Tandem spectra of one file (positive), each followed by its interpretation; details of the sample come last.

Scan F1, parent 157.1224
major, >30% | 97.1015 [C7H13+ (C2H4O2 lost)] 97.0652 [C6H9O+ (C3H8O lost)] 93.0703 [C7H9+ (C2H8O2 lost)] 83.0861 [C6H11+ (C3H6O2 lost)] 83.0496 [C5H7O+ (C4H10O lost)] 69.0705 [C5H9+ (C4H8O2 lost)] 55.0550 [C4H7+]
moderate, 10-30% | 157.1219 [C9H17O2+ precursor] 142.0776 139.1114 [C9H15O+ (H2O lost)] 139.0753 121.1013 [C9H13+ (2 H2O lost)] 111.0808 [C7H11O+ (C2H6O lost)] 95.0858 [C7H11+ (C2H6O2 lost)] 81.0705 [C6H9+ (C3H8O2 lost)] 79.0548 [C6H7+ (C3H10O2 lost)] 67.0548 [C5H7+ (C4H10O2 lost)] 57.0706 [C4H9+]
minor, <10% | 111.0439 86.0970 73.0291 [C3H5O2+ (C6H12 lost)] 71.0863 [C5H11+ (C4H6O2 lost)] 71.0498 [C4H7O+ (C5H10O lost)] 69.0342 [C4H5O+ (C5H12O lost)] 59.0498 [C3H7O+ (C6H10O lost)] 57.0342 [C3H5O+] 55.0186 [C3H3O+]
ID: Ion C9H17O2+, likely [M+H]+ of C9H16O2; structure open. Likely class: Lactones. Eluted at 0.1 min.
Candidates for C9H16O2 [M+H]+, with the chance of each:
- Hept-trans-2-en-1-yl acetate, CCCCC=CCOC(C)=O: 0.07
- hex-2-en-1-yl propanoate, CCCC=CCOC(=O)CC: 0.06
- Delta-nonalactone, CCCCC1CCCC(=O)O1: 0.04
- Allyl hexanoate, C=CCOC(=O)CCCCC: 0.03
- other: 0.80

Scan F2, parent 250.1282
major, >30% | 232.1177 [C10H18NO5+ (H2O lost)] 214.1073 [C10H16NO4+ (2 H2O lost)] 186.1125 [C9H16NO3+ (CH2O2 + H2O lost)]
moderate, 10-30% | 204.1230 [C9H18NO4+ (CH2O2 lost)] 168.1019 [C9H14NO2+ (CH6O4 lost)] 131.0578 87.0321 85.0289 [C4H5O2+] 84.0813 [C5H10N+] 84.0449 [C4H6NO+] 72.0814 [C4H10N+]
minor, <10% | 250.1283 [C10H20NO6+ precursor] 150.0912 [C9H12NO+] 114.0917 [C6H12NO+] 80.9484 69.0341 [C4H5O+]
ID: Ion C10H20NO6+, likely [M+H]+ of C10H19NO6; structure open. Eluted at 0.4 min.
Candidates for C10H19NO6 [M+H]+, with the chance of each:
- CC(C)C(NCC1(O)OCC(O)C1O)C(=O)O (in silico): 0.14
- CC(C)C(NCC(=O)C(O)C(O)CO)C(=O)O: 0.13
- O=C(O)CCCCNCC1(O)OCC(O)C1O: 0.04
- other: 0.69

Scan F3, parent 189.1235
major, >30% | 143.1179 [C7H15N2O+ (CH2O2 lost)] 130.0500 [C5H8NO3+ (C3H9N lost)] 118.0864 [C5H12NO2+ (C3H5NO lost)] 84.0813 [C5H10N+] 84.0449 [C4H6NO+] 72.0814 [C4H10N+]
moderate, 10-30% | 189.1231 [C8H17N2O3+ precursor] 130.0864 [C6H12NO2+ (C2H5NO lost)] 126.0915 [C7H12NO+ (CH5NO2 lost)]
minor, <10% | 142.9821 126.0551 [C6H8NO2+ (C2H9NO lost)] 116.9664 85.0289 [C4H5O2+] 84.9601 70.0658 [C4H8N+] 60.0815 [C3H10N+] 56.9654 55.0550 [C4H7+]
ID: Ion C8H17N2O3+, likely [M+H]+ of C8H16N2O3; structure open. Eluted at 0.5 min.
Candidates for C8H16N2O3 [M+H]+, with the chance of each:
- Ala-Val, CC(N)C(=O)NC(C(=O)O)C(C)C: 0.14
- 2-(3-aminopropanoylamino)-3-methylbutanoic acid, CC(C)C(NC(=O)CCN)C(=O)O: 0.04
- other: 0.82

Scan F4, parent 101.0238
major, >30% | 73.0290 [C3H5O2+ (CO lost)] 55.0550 55.0186 [C3H3O+ (CH2O2 lost)]
moderate, 10-30% | 101.0238 [C4H5O3+ precursor] 83.0496 59.0611 59.0499
minor, <10% | 89.0024 84.0449 83.0244 57.0455
ID: Ion formula C4H5O3+; adduct and structure open. Eluted at 0.5 min.
Candidates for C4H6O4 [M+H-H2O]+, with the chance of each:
- Succinic acid, O=C(O)CCC(=O)O: 0.30
- Methylmalonic acid, CC(C(=O)O)C(=O)O: 0.06
- other: 0.64

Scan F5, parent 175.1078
major, >30% | 151.9378 133.9270 129.1023 [C6H13N2O+ (CH2O2 lost)] 118.0864 [C5H12NO2+ (C2H3NO lost)] 92.9003 72.0814 [C4H10N+] 70.0657 [C4H8N+]
moderate, 10-30% | 116.0708 [C5H10NO2+ (C2H5NO lost)] 87.0445 [C4H7O2+ (C3H8N2O lost)] 60.0563
minor, <10% | 158.0923 132.9582 130.0975 56.9655 55.0550 [C4H7+]
ID: Ion formula C7H15N2O3+; adduct and structure open. Likely class: Carboxylic acids and derivatives. Possibly formed in the source. Eluted at 0.5 min.

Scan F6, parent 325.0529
major, >30% | 325.0530 [C12H14NaO9+ precursor] 149.0209 [C6H6NaO3+]
minor, <10% | 199.0215 [C6H8NaO6+] 98.9759
ID: Ion C12H14NaO9+, likely [M+Na]+ of C12H14O9; structure open. Eluted at 0.7 min.

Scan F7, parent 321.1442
major, >30% | 303.1335 [C16H19N2O4+ (H2O lost)]
moderate, 10-30% | 321.1441 [C16H21N2O5+ precursor] 171.0915 [C11H11N2+] 159.0915 [C10H11N2+] 158.0839 [C10H10N2+•] 144.0808 [C10H10N+] 132.0810 [C9H10N+] 130.0652 [C9H8N+]
minor, <10% | 183.0915 [C12H11N2+] 169.0758 [C11H9N2+] 154.0650 [C11H8N+]
ID: Formula C16H20N2O5 ([M+H]+), rings plus double bonds: 8. No structure assigned. Eluted at 1.2 min.

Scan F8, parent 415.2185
major, >30% | 187.1077 [C8H15N2O3+] 70.0657 [C4H8N+]
moderate, 10-30% | 201.1234 [C9H17N2O3+] 86.0969 [C5H12N+]
ID: Ion C18H31N4O7+, likely [M+H]+ of C18H30N4O7; structure open. Eluted at 2.2 min.

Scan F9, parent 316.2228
major, >30% | 199.1805 [C11H23N2O+] 86.0969 [C5H12N+]
moderate, 10-30% | 227.1753 [C12H23N2O2+ (C3H7NO2 lost)]
minor, <10% | 203.1390 [C9H19N2O3+]
ID: Ion C15H30N3O4+, likely [M+H]+ of C15H29N3O4; structure open. Likely class: Polypeptides. Eluted at 2.6 min.
Candidates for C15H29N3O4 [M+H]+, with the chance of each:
- Ile-Ile-Ala, CCC(C)C(N)C(=O)NC(C(=O)NC(C)C(=O)O)C(C)CC: 0.09
- Leu-Leu-Ala, CC(C)CC(N)C(=O)NC(CC(C)C)C(=O)NC(C)C(=O)O: 0.06
- Ile-Leu-Ala, CCC(C)C(N)C(=O)NC(CC(C)C)C(=O)NC(C)C(=O)O: 0.06
- Leu-Ile-Ala, CCC(C)C(NC(=O)C(N)CC(C)C)C(=O)NC(C)C(=O)O: 0.05
- other: 0.74

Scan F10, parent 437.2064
major, >30% | 86.0969 [C5H12N+]
moderate, 10-30% | 270.1446 [C12H20N3O4+] 263.1421 [C11H23N2O3S+] 60.0451 [C2H6NO+]
minor, <10% | 288.1552 [C12H22N3O5+] 175.0713 [C6H11N2O4+] 173.1284 [C8H17N2O2+] 157.0606 [C6H9N2O3+] 150.0583 [C5H12NO2S+] 147.0764 [C5H11N2O3+] 129.0660 [C5H9N2O2+] 102.0554 [C4H8NO2+]
ID: Ion C17H33N4O7S+, likely [M+H]+ of C17H32N4O7S; structure open. Likely class: Polypeptides. Eluted at 2.7 min.
Candidates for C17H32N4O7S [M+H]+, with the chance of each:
- CSCCC(NC(=O)C(CC(C)C)NC(=O)C(CO)NC(=O)C(N)CO)C(=O)O (in silico): 0.15
- other: 0.85

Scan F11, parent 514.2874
major, >30% | 217.1181 [C9H17N2O4+] 86.0969 [C5H12N+] 70.0657 [C4H8N+]
moderate, 10-30% | 514.2869 [C23H40N5O8+ precursor] 185.0921 [C8H13N2O3+] 157.0972 [C7H13N2O2+]
minor, <10% | 330.2012 298.1754 60.0450 [C2H6NO+]
ID: Ion C23H40N5O8+, likely [M+H]+ of C23H39N5O8; structure open. Likely class: Polypeptides. Eluted at 2.8 min.

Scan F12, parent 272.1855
major, >30% | 272.1852 [C14H26NO4+ precursor] 58.0658 [C3H8N+]
moderate, 10-30% | 123.1173 [C9H15+] 84.9602 84.0813 [C5H10N+] 81.0703 [C6H9+]
minor, <10% | 266.9109 248.9013 243.8773 203.8830 192.9101 140.1434 [C9H18N+] 115.0393 [C5H7O3+]
ID: Ion C14H26NO4+, likely [M+H]+ of C14H25NO4; structure open. Eluted at 2.8 min.
Candidates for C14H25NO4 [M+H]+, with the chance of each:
- COC(=O)CCC(=O)OC1CC(C)(C)NC(C)(C)C1: 0.30
- CC1(C)CC(OC(=O)CCCC(=O)O)CC(C)(C)N1: 0.28
- CC(CC(=O)OC1CC(C)(C)NC(C)(C)C1)C(=O)O: 0.04
- other: 0.38

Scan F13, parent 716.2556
major, >30% | 70.0658 [C4H8N+]
moderate, 10-30% | 362.1375 270.1081 213.0869 [C9H13N2O4+] 155.0815 [C7H11N2O2+] 127.0867 [C6H11N2O+]
minor, <10% | 567.2041 549.1937 419.1588 406.1714 385.1349 355.1243 224.1029 [C10H14N3O3+] 185.0922 [C8H13N2O3+] 183.0764 [C8H11N2O3+] 88.0398 [C3H6NO2+] 84.0449 [C4H6NO+]
ID: Ion C28H42N7O13S+, likely [M+H]+ of C28H41N7O13S; structure open. Eluted at 2.8 min.
Candidates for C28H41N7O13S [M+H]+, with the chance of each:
- CSCCC(NC(=O)C(CC(=O)O)NC(=O)C1CCCN1C(=O)CNC(=O)C(CC(=O)O)NC(=O)C(C)NC(=O)C1CCC(=O)N1)C(=O)O (in silico): 0.14
- other: 0.86

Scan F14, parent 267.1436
major, >30% | 220.9056 192.9109 133.0860 [C6H13O3+] 89.0601 [C4H9O2+] 73.0291 [C3H5O2+]
moderate, 10-30% | 210.9216 202.8955 174.9007 95.0861 [C7H11+] 81.0705 [C6H9+]
minor, <10% | 243.9222 239.1495 [C10H23O6+ (CO lost)] 238.9161 225.9140 193.0614 95.0493 [C6H7O+] 84.9600 69.0705 [C5H9+] 57.0706 [C4H9+] 56.9655 55.9463 55.9352 51.0784
ID: Ion C11H23O7+, likely [M+H]+ of C11H22O7; structure open. Eluted at 2.9 min.
Candidates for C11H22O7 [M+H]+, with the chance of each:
- O=COCCOCCOCCOCCOCCO (in silico): 0.21
- other: 0.79

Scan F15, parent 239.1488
major, >30% | 134.0965 133.0860 [C6H13O3+] 89.0601 [C4H9O2+]
moderate, 10-30% | 239.1474 [C10H23O6+ precursor] 197.1284
minor, <10% | 216.0121 215.9117 198.0011 195.0921 177.1124 [C8H17O4+ (C2H6O2 lost)] 151.0965 [C6H15O4+ (C4H8O2 lost)] 117.9595 84.0813 55.9352
ID: [M+H]+ of C10H22O6: pentaethylene glycol, OCCOCCOCCOCCOCCO, or an isomer much like it. Likely class: Organooxygen compounds. Eluted at 2.9 min.
Candidates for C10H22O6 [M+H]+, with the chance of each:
- pentaethylene glycol, OCCOCCOCCOCCOCCO: 0.44
- other: 0.56

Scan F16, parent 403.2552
major, >30% | 219.1337 [C9H19N2O4+] 157.1335 [C8H17N2O+] 86.0969 [C5H12N+] 74.0606 [C3H8NO+]
moderate, 10-30% | 385.2441 [C18H33N4O5+ (H2O lost)] 286.1759 [C13H24N3O4+] 201.1235 [C9H17N2O3+] 185.1286 [C9H17N2O2+] 173.1280 [C8H17N2O2+] 118.0865 [C5H12NO2+] 72.0814 [C4H10N+]
minor, <10% | 314.2067 183.1129 [C9H15N2O2+] 84.0450 [C4H6NO+] 58.0659 [C3H8N+] 56.0502 [C3H6N+]
ID: Ion C18H35N4O6+, likely [M+H]+ of C18H34N4O6; structure open. Eluted at 3.0 min.

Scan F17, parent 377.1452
major, >30% | 377.1448 [C17H21N4O6+ precursor] 243.0874
moderate, 10-30% | 216.0768 [C11H10N3O2+] 172.0869 [C10H10N3+]
minor, <10% | 200.0816 [C11H10N3O+] 198.0658 [C11H8N3O+] 195.1224 99.0443 [C5H7O2+] 89.0599 81.0341 [C5H5O+] 71.0497 [C4H7O+] 69.0340 [C4H5O+] 61.0291 [C2H5O2+] 57.0342 [C3H5O+]
ID: Level 2: Riboflavin | C17H20N4O6 | [M+H]+ | Cc1cc2nc3c(=O)[nH]c(=O)nc-3n(CC(O)C(O)C(O)CO)c2cc1C. Belongs to Organoheterocyclic compounds / Pteridines and derivatives. Eluted at 3.0 min.

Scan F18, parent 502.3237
major, >30% | 353.2178 [C17H29N4O4+] 254.1493 201.1234 [C9H17N2O3+] 173.1284 [C8H17N2O2+] 171.1126 [C8H15N2O2+] 143.1179 [C7H15N2O+] 72.0814 [C4H10N+]
moderate, 10-30% | 371.2284 [C17H31N4O5+] 332.2177 [C15H30N3O5+] 272.1599 [C12H22N3O4+] 231.1696 183.1129 [C9H15N2O2+] 101.0713 [C4H9N2O+] 74.0606 [C3H8NO+]
minor, <10% | 484.3123 [C23H42N5O6+ (H2O lost)] 343.2331 325.2218 155.1180 [C8H15N2O+] 129.1023 [C6H13N2O+] 128.1070 [C7H14NO+] 86.0968 [C5H12N+] 84.0449 [C4H6NO+] 56.0502 [C3H6N+] 55.0549 [C4H7+]
ID: Ion C23H44N5O7+, likely [M+H]+ of C23H43N5O7; structure open. Likely class: Polypeptides. Eluted at 3.3 min.

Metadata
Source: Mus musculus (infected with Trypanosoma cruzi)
Instrument: Q Exactive
Study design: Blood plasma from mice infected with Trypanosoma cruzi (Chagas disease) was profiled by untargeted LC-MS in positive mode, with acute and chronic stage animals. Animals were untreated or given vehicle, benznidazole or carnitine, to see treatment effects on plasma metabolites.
Material: blood plasma
Method: polar C18, positive mode, Q Exactive
Treatment: untreated
Latitude and longitude as deposited: 35.19 N, 97.44 W
Health: chronic Chagas disease
Extract: methanol (100%)
Study: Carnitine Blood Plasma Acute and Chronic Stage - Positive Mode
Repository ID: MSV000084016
